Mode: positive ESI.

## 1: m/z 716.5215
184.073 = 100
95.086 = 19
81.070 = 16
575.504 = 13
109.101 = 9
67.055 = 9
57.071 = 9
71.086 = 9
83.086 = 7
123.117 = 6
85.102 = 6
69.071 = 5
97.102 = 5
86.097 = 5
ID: Ion formula C39H75NO8P+; adduct and structure open. Likely class: Glycerophospholipids. Estimated probability 0.99. Elutes at 20.4 min.
Peak formulas, by exact mass: 57.071: C4H9+ | 67.055: C5H7+ | 69.071: C5H9+ | 71.086: C5H11+ | 81.070: C6H9+ | 83.086: C6H11+ | 85.102: C6H13+ | 86.097: C5H12N+ | 95.086: C7H11+ | 97.102: C7H13+ | 109.101: C8H13+ | 123.117: C9H15+ | 184.073: C5H15NO4P+ | 575.504: C37H67O4+ (C2H8NO4P lost)

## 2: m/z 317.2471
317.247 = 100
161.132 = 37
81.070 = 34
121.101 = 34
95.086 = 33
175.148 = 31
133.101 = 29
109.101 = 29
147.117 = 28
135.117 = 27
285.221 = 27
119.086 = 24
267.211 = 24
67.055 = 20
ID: Ion formula C21H33O2+; adduct and structure open. Estimated probability 1.00. Elutes at 20.4 min.
Peak formulas, by exact mass: 67.055: C5H7+ | 81.070: C6H9+ | 95.086: C7H11+ | 109.101: C8H13+ | 119.086: C9H11+ (C12H22O2 lost) | 121.101: C9H13+ (C12H20O2 lost) | 133.101: C10H13+ (C11H20O2 lost) | 135.117: C10H15+ (C11H18O2 lost) | 147.117: C11H15+ (C10H18O2 lost) | 161.132: C12H17+ (C9H16O2 lost) | 175.148: C13H19+ (C8H14O2 lost) | 317.247: C21H33O2+ precursor

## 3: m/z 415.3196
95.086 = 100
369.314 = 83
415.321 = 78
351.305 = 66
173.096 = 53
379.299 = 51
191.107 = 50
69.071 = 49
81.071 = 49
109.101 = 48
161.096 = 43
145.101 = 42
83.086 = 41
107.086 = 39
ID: Ion formula C27H43O3+; adduct and structure open. Estimated probability 0.99. Elutes at 20.4 min.
Peak formulas, by exact mass: 69.071: C5H9+ | 81.071: C6H9+ | 83.086: C6H11+ | 95.086: C7H11+ | 107.086: C8H11+ | 109.101: C8H13+ | 145.101: C11H13+ | 161.096: C11H13O+ | 173.096: C12H13O+ | 191.107: C12H15O2+ | 351.305: C26H39+ (CH2O2 + H2O lost) | 415.321: C27H43O3+ precursor

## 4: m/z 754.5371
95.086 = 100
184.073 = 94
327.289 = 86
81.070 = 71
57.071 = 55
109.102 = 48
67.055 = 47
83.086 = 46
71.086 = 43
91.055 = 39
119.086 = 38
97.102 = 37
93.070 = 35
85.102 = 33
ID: Ion formula C42H77NO8P+; adduct and structure open. Estimated probability 1.00. Elutes at 20.4 min.
Peak formulas, by exact mass: 57.071: C4H9+ | 67.055: C5H7+ | 71.086: C5H11+ | 81.070: C6H9+ | 83.086: C6H11+ | 85.102: C6H13+ | 91.055: C7H7+ | 93.070: C7H9+ | 95.086: C7H11+ | 97.102: C7H13+ | 109.102: C8H13+ | 119.086: C9H11+ | 184.073: C5H15NO4P+

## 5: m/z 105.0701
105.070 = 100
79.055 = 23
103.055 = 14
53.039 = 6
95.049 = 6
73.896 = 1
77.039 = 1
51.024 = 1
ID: Ion formula C8H9+; adduct and structure open. Estimated probability 1.00. Elutes at 20.4 min.
Peak formulas, by exact mass: 53.039: C4H5+ (C4H4 lost) | 77.039: C6H5+ (C2H4 lost) | 79.055: C6H7+ (C2H2 lost) | 105.070: C8H9+ precursor

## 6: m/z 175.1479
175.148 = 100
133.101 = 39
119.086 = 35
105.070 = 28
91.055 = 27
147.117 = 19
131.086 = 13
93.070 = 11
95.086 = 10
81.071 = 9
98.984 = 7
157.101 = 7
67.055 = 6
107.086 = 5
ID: Ion formula C13H19+; adduct and structure open. Estimated probability 0.99. Elutes at 20.4 min.
Peak formulas, by exact mass: 67.055: C5H7+ (C8H12 lost) | 81.071: C6H9+ (C7H10 lost) | 91.055: C7H7+ (C6H12 lost) | 93.070: C7H9+ (C6H10 lost) | 95.086: C7H11+ (C6H8 lost) | 105.070: C8H9+ (C5H10 lost) | 107.086: C8H11+ (C5H8 lost) | 119.086: C9H11+ (C4H8 lost) | 131.086: C10H11+ (C3H8 lost) | 133.101: C10H13+ (C3H6 lost) | 147.117: C11H15+ (C2H4 lost) | 175.148: C13H19+ precursor

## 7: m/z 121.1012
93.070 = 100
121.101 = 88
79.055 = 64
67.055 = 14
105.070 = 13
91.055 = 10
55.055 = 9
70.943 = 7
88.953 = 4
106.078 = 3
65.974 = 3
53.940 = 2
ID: Ion formula C9H13+; adduct and structure open. Possibly formed in the source. Estimated probability 1.00. Elutes at 20.5 min.
Peak formulas, by exact mass: 55.055: C4H7+ (C5H6 lost) | 67.055: C5H7+ (C4H6 lost) | 79.055: C6H7+ (C3H6 lost) | 91.055: C7H7+ (C2H6 lost) | 93.070: C7H9+ (C2H4 lost) | 105.070: C8H9+ (CH4 lost) | 121.101: C9H13+ precursor

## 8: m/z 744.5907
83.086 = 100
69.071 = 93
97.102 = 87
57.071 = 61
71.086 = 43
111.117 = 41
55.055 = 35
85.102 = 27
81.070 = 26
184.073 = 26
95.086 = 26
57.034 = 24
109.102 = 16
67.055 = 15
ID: Likely formula C42H82NO7P ([M+H]+, ion C42H83NO7P+). Estimated probability 0.95. Elutes at 20.5 min.
Peak formulas, by exact mass: 55.055: C4H7+ | 57.034: C3H5O+ | 57.071: C4H9+ | 67.055: C5H7+ | 69.071: C5H9+ | 71.086: C5H11+ | 81.070: C6H9+ | 83.086: C6H11+ | 85.102: C6H13+ | 95.086: C7H11+ | 97.102: C7H13+ | 109.102: C8H13+ | 111.117: C8H15+ | 184.073: C5H15NO4P+

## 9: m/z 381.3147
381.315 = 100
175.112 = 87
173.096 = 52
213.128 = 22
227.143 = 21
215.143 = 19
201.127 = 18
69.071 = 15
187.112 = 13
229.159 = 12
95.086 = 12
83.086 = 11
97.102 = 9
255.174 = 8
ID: Ion formula C27H41O+; adduct and structure open. Estimated probability 1.00. Elutes at 20.5 min.
Peak formulas, by exact mass: 69.071: C5H9+ | 83.086: C6H11+ | 95.086: C7H11+ | 97.102: C7H13+ | 173.096: C12H13O+ | 175.112: C12H15O+ | 187.112: C13H15O+ (C14H26 lost) | 201.127: C14H17O+ (C13H24 lost) | 213.128: C15H17O+ (C12H24 lost) | 215.143: C15H19O+ (C12H22 lost) | 227.143: C16H19O+ (C11H22 lost) | 229.159: C16H21O+ (C11H20 lost) | 255.174: C18H23O+ (C9H18 lost) | 381.315: C27H41O+ precursor

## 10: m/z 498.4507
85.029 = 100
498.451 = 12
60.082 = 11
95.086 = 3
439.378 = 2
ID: acylcarnitine; CAR 23:0; C30H59NO4; [M+H]+. Elutes at 20.5 min.
Peak formulas, by exact mass: 60.082: C3H10N+ | 85.029: C4H5O2+ | 498.451: C30H60NO4+ precursor

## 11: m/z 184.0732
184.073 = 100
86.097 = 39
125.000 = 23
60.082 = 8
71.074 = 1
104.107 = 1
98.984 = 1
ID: Ion formula C5H15NO4P+; adduct and structure open. Estimated probability 1.00. Elutes at 20.5 min.
Peak formulas, by exact mass: 60.082: C3H10N+ (C2H5O4P lost) | 86.097: C5H12N+ (H3PO4 lost) | 125.000: C2H6O4P+ (C3H9N lost) | 184.073: C5H15NO4P+ precursor

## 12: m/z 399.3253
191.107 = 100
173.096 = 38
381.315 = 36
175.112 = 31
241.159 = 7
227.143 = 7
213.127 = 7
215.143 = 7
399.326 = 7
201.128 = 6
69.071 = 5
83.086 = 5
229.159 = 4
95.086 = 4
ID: Likely formula C27H42O2 ([M+H]+, ion C27H43O2+). Estimated probability 0.90. Elutes at 20.5 min.
Peak formulas, by exact mass: 69.071: C5H9+ | 83.086: C6H11+ | 95.086: C7H11+ | 173.096: C12H13O+ | 175.112: C12H15O+ | 191.107: C12H15O2+ | 201.128: C14H17O+ (C13H26O lost) | 213.127: C15H17O+ (C12H26O lost) | 215.143: C15H19O+ (C12H24O lost) | 227.143: C16H19O+ (C11H24O lost) | 229.159: C16H21O+ (C11H22O lost) | 241.159: C17H21O+ (C10H22O lost) | 399.326: C27H43O2+ precursor
Structure candidates for C27H42O2 [M+H]+, most likely first: 0.44 CC(C)CCCC(C)C1CCC2C3=C(CCC21C)C1(C)CCC(O)CC1=CC3=O | 0.06 CC1=C(C=CC2=CCCC3(C)C2CCC3C(C)CCCC(C)C)CC(O)CC1=O | 0.50 something else

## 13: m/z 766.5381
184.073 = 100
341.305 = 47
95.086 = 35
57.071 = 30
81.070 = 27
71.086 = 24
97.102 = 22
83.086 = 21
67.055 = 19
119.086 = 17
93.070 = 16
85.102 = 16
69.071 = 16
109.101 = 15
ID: Ion formula C43H77NO8P+; adduct and structure open. Estimated probability 0.93. Elutes at 20.5 min.
Peak formulas, by exact mass: 57.071: C4H9+ | 67.055: C5H7+ | 69.071: C5H9+ | 71.086: C5H11+ | 81.070: C6H9+ | 83.086: C6H11+ | 85.102: C6H13+ | 93.070: C7H9+ | 95.086: C7H11+ | 97.102: C7H13+ | 109.101: C8H13+ | 119.086: C9H11+ | 184.073: C5H15NO4P+

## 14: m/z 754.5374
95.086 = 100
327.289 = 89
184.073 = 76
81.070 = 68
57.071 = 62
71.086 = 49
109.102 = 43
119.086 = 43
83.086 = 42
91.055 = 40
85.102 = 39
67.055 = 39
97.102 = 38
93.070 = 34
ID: Ion formula C42H77NO8P+; adduct and structure open. Likely class: Glycerophospholipids. Estimated probability 1.00. Elutes at 20.6 min.
Peak formulas, by exact mass: 57.071: C4H9+ | 67.055: C5H7+ | 71.086: C5H11+ | 81.070: C6H9+ | 83.086: C6H11+ | 85.102: C6H13+ | 91.055: C7H7+ | 93.070: C7H9+ | 95.086: C7H11+ | 97.102: C7H13+ | 109.102: C8H13+ | 119.086: C9H11+ | 184.073: C5H15NO4P+

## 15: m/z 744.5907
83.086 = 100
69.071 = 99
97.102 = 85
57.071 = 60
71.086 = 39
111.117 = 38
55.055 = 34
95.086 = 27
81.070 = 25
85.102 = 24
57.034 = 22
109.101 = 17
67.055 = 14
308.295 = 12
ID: Ion formula C42H83NO7P+; adduct and structure open. Estimated probability 0.95. Elutes at 20.6 min.
Peak formulas, by exact mass: 55.055: C4H7+ | 57.034: C3H5O+ | 57.071: C4H9+ | 67.055: C5H7+ | 69.071: C5H9+ | 71.086: C5H11+ | 81.070: C6H9+ | 83.086: C6H11+ | 85.102: C6H13+ | 95.086: C7H11+ | 97.102: C7H13+ | 109.101: C8H13+ | 111.117: C8H15+

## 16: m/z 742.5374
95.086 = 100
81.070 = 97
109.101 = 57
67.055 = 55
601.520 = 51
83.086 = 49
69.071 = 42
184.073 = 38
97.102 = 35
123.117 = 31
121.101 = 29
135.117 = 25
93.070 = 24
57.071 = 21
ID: Ion formula C41H77NO8P+; adduct and structure open. Estimated probability 0.99. Elutes at 20.6 min.
Peak formulas, by exact mass: 57.071: C4H9+ | 67.055: C5H7+ | 69.071: C5H9+ | 81.070: C6H9+ | 83.086: C6H11+ | 93.070: C7H9+ | 95.086: C7H11+ | 97.102: C7H13+ | 109.101: C8H13+ | 121.101: C9H13+ | 123.117: C9H15+ | 135.117: C10H15+ | 184.073: C5H15NO4P+ | 601.520: C39H69O4+ (C2H8NO4P lost)

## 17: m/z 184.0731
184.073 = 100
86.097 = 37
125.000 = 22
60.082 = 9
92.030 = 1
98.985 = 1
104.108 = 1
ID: Ion formula C5H15NO4P+; adduct and structure open. Estimated probability 1.00. Elutes at 20.7 min.
Peak formulas, by exact mass: 60.082: C3H10N+ (C2H5O4P lost) | 86.097: C5H12N+ (H3PO4 lost) | 125.000: C2H6O4P+ (C3H9N lost) | 184.073: C5H15NO4P+ precursor

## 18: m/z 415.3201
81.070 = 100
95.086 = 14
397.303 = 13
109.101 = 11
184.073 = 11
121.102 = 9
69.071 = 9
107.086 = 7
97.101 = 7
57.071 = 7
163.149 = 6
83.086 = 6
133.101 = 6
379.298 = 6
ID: Ion formula C27H43O3+; adduct and structure open. Estimated probability 1.00. Elutes at 20.7 min.
Peak formulas, by exact mass: 57.071: C4H9+ | 69.071: C5H9+ | 81.070: C6H9+ | 83.086: C6H11+ | 95.086: C7H11+ | 97.101: C7H13+ | 107.086: C8H11+ | 109.101: C8H13+ | 121.102: C9H13+ | 133.101: C10H13+ | 163.149: C12H19+

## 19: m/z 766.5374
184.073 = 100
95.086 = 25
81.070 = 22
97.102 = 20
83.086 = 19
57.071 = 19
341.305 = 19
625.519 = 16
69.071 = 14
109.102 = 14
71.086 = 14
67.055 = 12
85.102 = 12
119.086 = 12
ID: Ion formula C43H77NO8P+; adduct and structure open. Likely class: Glycerophospholipids. Estimated probability 0.93. Elutes at 20.8 min.
Peak formulas, by exact mass: 57.071: C4H9+ | 67.055: C5H7+ | 69.071: C5H9+ | 71.086: C5H11+ | 81.070: C6H9+ | 83.086: C6H11+ | 85.102: C6H13+ | 95.086: C7H11+ | 97.102: C7H13+ | 109.102: C8H13+ | 119.086: C9H11+ | 184.073: C5H15NO4P+ | 341.305: C21H41O3+

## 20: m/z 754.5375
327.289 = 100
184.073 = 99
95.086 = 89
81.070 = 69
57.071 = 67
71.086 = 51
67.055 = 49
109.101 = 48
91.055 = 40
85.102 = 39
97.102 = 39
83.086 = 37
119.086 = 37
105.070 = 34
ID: Ion formula C42H77NO8P+; adduct and structure open. Estimated probability 1.00. Elutes at 20.8 min.
Peak formulas, by exact mass: 57.071: C4H9+ | 67.055: C5H7+ | 71.086: C5H11+ | 81.070: C6H9+ | 83.086: C6H11+ | 85.102: C6H13+ | 91.055: C7H7+ | 95.086: C7H11+ | 97.102: C7H13+ | 105.070: C8H9+ | 109.101: C8H13+ | 119.086: C9H11+ | 184.073: C5H15NO4P+ | 327.289: C20H39O3+

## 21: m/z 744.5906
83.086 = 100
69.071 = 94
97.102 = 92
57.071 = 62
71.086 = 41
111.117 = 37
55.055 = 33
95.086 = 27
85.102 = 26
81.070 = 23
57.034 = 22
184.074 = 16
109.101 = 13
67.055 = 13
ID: Likely formula C42H82NO7P ([M+H]+, ion C42H83NO7P+). Estimated probability 0.95. Elutes at 20.8 min.
Peak formulas, by exact mass: 55.055: C4H7+ | 57.034: C3H5O+ | 57.071: C4H9+ | 67.055: C5H7+ | 69.071: C5H9+ | 71.086: C5H11+ | 81.070: C6H9+ | 83.086: C6H11+ | 85.102: C6H13+ | 95.086: C7H11+ | 97.102: C7H13+ | 109.101: C8H13+ | 111.117: C8H15+ | 184.074: C5H15NO4P+

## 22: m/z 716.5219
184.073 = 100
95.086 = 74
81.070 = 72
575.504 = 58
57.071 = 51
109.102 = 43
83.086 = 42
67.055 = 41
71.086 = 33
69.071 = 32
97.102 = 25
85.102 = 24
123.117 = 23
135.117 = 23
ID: Ion formula C39H75NO8P+; adduct and structure open. Estimated probability 1.00. Elutes at 20.8 min.
Peak formulas, by exact mass: 57.071: C4H9+ | 67.055: C5H7+ | 69.071: C5H9+ | 71.086: C5H11+ | 81.070: C6H9+ | 83.086: C6H11+ | 85.102: C6H13+ | 95.086: C7H11+ | 97.102: C7H13+ | 109.102: C8H13+ | 123.117: C9H15+ | 135.117: C10H15+ | 184.073: C5H15NO4P+ | 575.504: C37H67O4+ (C2H8NO4P lost)

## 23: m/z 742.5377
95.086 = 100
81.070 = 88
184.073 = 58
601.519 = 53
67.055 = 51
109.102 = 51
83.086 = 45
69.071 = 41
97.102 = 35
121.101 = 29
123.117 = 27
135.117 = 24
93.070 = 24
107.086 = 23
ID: Ion formula C41H77NO8P+; adduct and structure open. Likely class: Glycerophospholipids. Estimated probability 1.00. Elutes at 20.8 min.
Peak formulas, by exact mass: 67.055: C5H7+ | 69.071: C5H9+ | 81.070: C6H9+ | 83.086: C6H11+ | 93.070: C7H9+ | 95.086: C7H11+ | 97.102: C7H13+ | 107.086: C8H11+ | 109.102: C8H13+ | 121.101: C9H13+ | 123.117: C9H15+ | 135.117: C10H15+ | 184.073: C5H15NO4P+

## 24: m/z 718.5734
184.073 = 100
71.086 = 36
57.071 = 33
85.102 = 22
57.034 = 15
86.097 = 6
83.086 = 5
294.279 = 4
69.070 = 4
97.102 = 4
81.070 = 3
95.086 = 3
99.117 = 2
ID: ether phosphatidylcholine; PC O-32:1; C40H80NO7P; [M+H]+. Only the total of carbons and double bonds is known. Elutes at 20.8 min.
Peak formulas, by exact mass: 57.034: C3H5O+ | 57.071: C4H9+ | 71.086: C5H11+ | 83.086: C6H11+ | 85.102: C6H13+ | 86.097: C5H12N+ | 184.073: C5H15NO4P+ | 294.279: C19H36NO+

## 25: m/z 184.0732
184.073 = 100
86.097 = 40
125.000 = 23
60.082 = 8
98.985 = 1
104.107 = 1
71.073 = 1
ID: Ion formula C5H15NO4P+; adduct and structure open. Estimated probability 1.00. Elutes at 20.8 min.
Peak formulas, by exact mass: 60.082: C3H10N+ (C2H5O4P lost) | 86.097: C5H12N+ (H3PO4 lost) | 125.000: C2H6O4P+ (C3H9N lost) | 184.073: C5H15NO4P+ precursor

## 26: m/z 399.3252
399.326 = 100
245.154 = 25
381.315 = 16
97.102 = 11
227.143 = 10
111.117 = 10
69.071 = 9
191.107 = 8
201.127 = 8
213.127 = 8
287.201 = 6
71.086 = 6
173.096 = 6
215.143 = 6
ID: Ion formula C27H43O2+; adduct and structure open. Estimated probability 0.99. Elutes at 20.9 min.
Peak formulas, by exact mass: 69.071: C5H9+ | 71.086: C5H11+ | 97.102: C7H13+ | 111.117: C8H15+ | 173.096: C12H13O+ | 191.107: C12H15O2+ | 201.127: C14H17O+ (C13H26O lost) | 227.143: C16H19O+ (C11H24O lost) | 245.154: C16H21O2+ (C11H22 lost) | 287.201: C19H27O2+ (C8H16 lost) | 381.315: C27H41O+ (H2O lost) | 399.326: C27H43O2+ precursor

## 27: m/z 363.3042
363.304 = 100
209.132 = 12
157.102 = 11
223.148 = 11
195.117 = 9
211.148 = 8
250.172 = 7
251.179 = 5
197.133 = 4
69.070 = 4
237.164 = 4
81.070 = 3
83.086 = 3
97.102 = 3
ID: Ion formula C27H39+; adduct and structure open. Estimated probability 0.91. Elutes at 20.9 min.
Peak formulas, by exact mass: 69.070: C5H9+ | 81.070: C6H9+ | 83.086: C6H11+ | 97.102: C7H13+ | 157.102: C12H13+ | 195.117: C15H15+ (C12H24 lost) | 197.133: C15H17+ (C12H22 lost) | 209.132: C16H17+ (C11H22 lost) | 223.148: C17H19+ (C10H20 lost) | 237.164: C18H21+ (C9H18 lost) | 250.172: C19H22+• | 251.179: C19H23+ (C8H16 lost) | 363.304: C27H39+ precursor

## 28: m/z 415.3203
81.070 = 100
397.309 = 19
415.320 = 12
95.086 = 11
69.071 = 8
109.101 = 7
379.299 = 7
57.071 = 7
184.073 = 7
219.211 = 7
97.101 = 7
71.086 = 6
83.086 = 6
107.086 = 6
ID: Ion formula C27H43O3+; adduct and structure open. Estimated probability 1.00. Elutes at 20.9 min.
Peak formulas, by exact mass: 57.071: C4H9+ | 69.071: C5H9+ | 71.086: C5H11+ | 81.070: C6H9+ | 83.086: C6H11+ | 95.086: C7H11+ | 97.101: C7H13+ | 107.086: C8H11+ | 109.101: C8H13+ | 219.211: C16H27+ (C11H16O3 lost) | 415.320: C27H43O3+ precursor

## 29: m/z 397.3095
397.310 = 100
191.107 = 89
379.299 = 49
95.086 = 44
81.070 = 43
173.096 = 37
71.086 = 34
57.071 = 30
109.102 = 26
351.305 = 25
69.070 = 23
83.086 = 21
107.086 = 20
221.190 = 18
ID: Ion formula C27H41O2+; adduct and structure open. Estimated probability 1.00. May be an in-source fragment of scan 28. Elutes at 20.9 min.
Peak formulas, by exact mass: 57.071: C4H9+ | 69.070: C5H9+ | 71.086: C5H11+ | 81.070: C6H9+ | 83.086: C6H11+ | 95.086: C7H11+ | 107.086: C8H11+ | 109.102: C8H13+ | 173.096: C12H13O+ | 191.107: C12H15O2+ | 221.190: C15H25O+ (C12H16O lost) | 351.305: C26H39+ (CH2O2 lost) | 397.310: C27H41O2+ precursor

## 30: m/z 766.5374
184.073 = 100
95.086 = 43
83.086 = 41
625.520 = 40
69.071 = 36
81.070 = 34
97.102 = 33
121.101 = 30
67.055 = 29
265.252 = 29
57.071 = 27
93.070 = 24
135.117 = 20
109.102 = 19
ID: Ion formula C43H77NO8P+; adduct and structure open. Estimated probability 0.99. Elutes at 20.9 min.
Peak formulas, by exact mass: 57.071: C4H9+ | 67.055: C5H7+ | 69.071: C5H9+ | 81.070: C6H9+ | 83.086: C6H11+ | 93.070: C7H9+ | 95.086: C7H11+ | 97.102: C7H13+ | 109.102: C8H13+ | 121.101: C9H13+ | 135.117: C10H15+ | 184.073: C5H15NO4P+

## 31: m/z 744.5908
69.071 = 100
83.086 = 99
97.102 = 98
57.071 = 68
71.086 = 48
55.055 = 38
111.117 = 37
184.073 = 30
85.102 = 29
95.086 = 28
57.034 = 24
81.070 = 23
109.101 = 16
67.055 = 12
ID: Likely formula C42H82NO7P ([M+H]+, ion C42H83NO7P+). Likely class: Glycerophospholipids. Estimated probability 0.95. Elutes at 21.0 min.
Peak formulas, by exact mass: 55.055: C4H7+ | 57.034: C3H5O+ | 57.071: C4H9+ | 67.055: C5H7+ | 69.071: C5H9+ | 71.086: C5H11+ | 81.070: C6H9+ | 83.086: C6H11+ | 85.102: C6H13+ | 95.086: C7H11+ | 97.102: C7H13+ | 109.101: C8H13+ | 111.117: C8H15+ | 184.073: C5H15NO4P+

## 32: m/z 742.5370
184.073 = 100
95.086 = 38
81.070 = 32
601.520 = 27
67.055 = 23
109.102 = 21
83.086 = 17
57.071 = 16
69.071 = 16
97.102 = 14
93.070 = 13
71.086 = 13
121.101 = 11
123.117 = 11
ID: Ion formula C41H77NO8P+; adduct and structure open. Estimated probability 1.00. Elutes at 21.0 min.
Peak formulas, by exact mass: 57.071: C4H9+ | 67.055: C5H7+ | 69.071: C5H9+ | 71.086: C5H11+ | 81.070: C6H9+ | 83.086: C6H11+ | 93.070: C7H9+ | 95.086: C7H11+ | 97.102: C7H13+ | 109.102: C8H13+ | 121.101: C9H13+ | 123.117: C9H15+ | 184.073: C5H15NO4P+ | 601.520: C39H69O4+ (C2H8NO4P lost)

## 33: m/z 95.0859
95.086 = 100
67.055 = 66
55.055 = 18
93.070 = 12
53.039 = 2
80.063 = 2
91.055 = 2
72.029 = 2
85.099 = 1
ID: Ion formula C7H11+; adduct and structure open. Possibly formed in the source. Estimated probability 1.00. Elutes at 21.0 min.
Peak formulas, by exact mass: 55.055: C4H7+ (C3H4 lost) | 67.055: C5H7+ (C2H4 lost) | 95.086: C7H11+ precursor

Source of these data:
Organism: Caenorhabditis elegans
Acquired on: Q Exactive HF
Sample: genotype: wild type (N2); material: worm body (endo-metabolome); method: MS2 acquisition: top5
Data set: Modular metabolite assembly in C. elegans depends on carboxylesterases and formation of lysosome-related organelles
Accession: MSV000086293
